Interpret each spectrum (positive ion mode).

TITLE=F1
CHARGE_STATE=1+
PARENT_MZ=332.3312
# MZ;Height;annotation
332.3315;100;precursor
240.2688;24;C16H34N+
149.0602;1;
119.0858;3;C9H11+
95.0858;1;
91.0543;40;C7H7+
Annotation: Composition C23H42N+; not identified further. (p = 1.00). RT = 10.2 min

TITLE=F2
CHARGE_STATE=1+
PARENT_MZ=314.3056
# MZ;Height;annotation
314.3055;65;precursor
297.1335;4;
283.2636;100;C18H35O2+
279.1234;7;
237.1850;4;
201.1638;6;
95.0856;9;C7H11+
90.0916;4;C4H12NO+
81.0700;4;
76.0760;78;C3H10NO+
Annotation: Likely formula C19H39NO2 ([M+H]+, ion C19H40NO2+). (p = 0.97). RT = 10.1 min.
Candidates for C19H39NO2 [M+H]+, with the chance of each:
N-(2-hydroxyethyl)-N-methylhexadecanamide, CCCCCCCCCCCCCCCC(=O)N(C)CCO (0.16)
something else (0.84)

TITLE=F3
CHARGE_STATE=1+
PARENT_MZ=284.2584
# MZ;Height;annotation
284.2625;51;
267.2320;46;C17H31O2+
249.2215;58;C17H29O+
231.2108;70;C17H27+
141.1274;100;C9H17O+
123.1169;59;C9H15+
109.1013;49;C8H13+
95.0856;66;C7H11+
83.0857;43;C6H11+
81.0701;92;C6H9+
Annotation: Composition C17H34NO2+; not identified further. (p = 1.00). RT = 10.3 min

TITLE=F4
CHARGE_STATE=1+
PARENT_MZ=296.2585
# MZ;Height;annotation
296.2593;29;precursor
279.2321;100;C18H31O2+
261.2216;31;C18H29O+
153.1275;63;C10H17O+
135.1169;37;C10H15+
121.1013;32;C9H13+
107.0856;32;C8H11+
95.0856;43;C7H11+
93.0699;28;C7H9+
81.0701;42;C6H9+
Annotation: Composition C18H34NO2+; not identified further. (p = 1.00). RT = 10.4 min

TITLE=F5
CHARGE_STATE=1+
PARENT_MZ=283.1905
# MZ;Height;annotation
283.1917;15;precursor
195.1381;100;C12H19O2+
167.1431;10;C11H19O+
151.1482;12;C11H19+
149.1324;13;C11H17+
139.0754;12;C8H11O2+
137.0964;9;C9H13O+
135.0805;12;C9H11O+
109.1013;19;C8H13+
95.0858;8;C7H11+
Annotation: Likely formula C16H26O4 ([M+H]+, ion C16H27O4+). (p = 0.94). RT = 10.2 min

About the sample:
Source given for the study: environmental samples
Instrument: Q Exactive
Study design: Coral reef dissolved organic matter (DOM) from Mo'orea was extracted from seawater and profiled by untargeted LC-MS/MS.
Method: Q Exactive LC-MS/MS, PPL extract
Material: seawater DOM (PPL extract)
Setting: coral reef, Mo'orea
Title: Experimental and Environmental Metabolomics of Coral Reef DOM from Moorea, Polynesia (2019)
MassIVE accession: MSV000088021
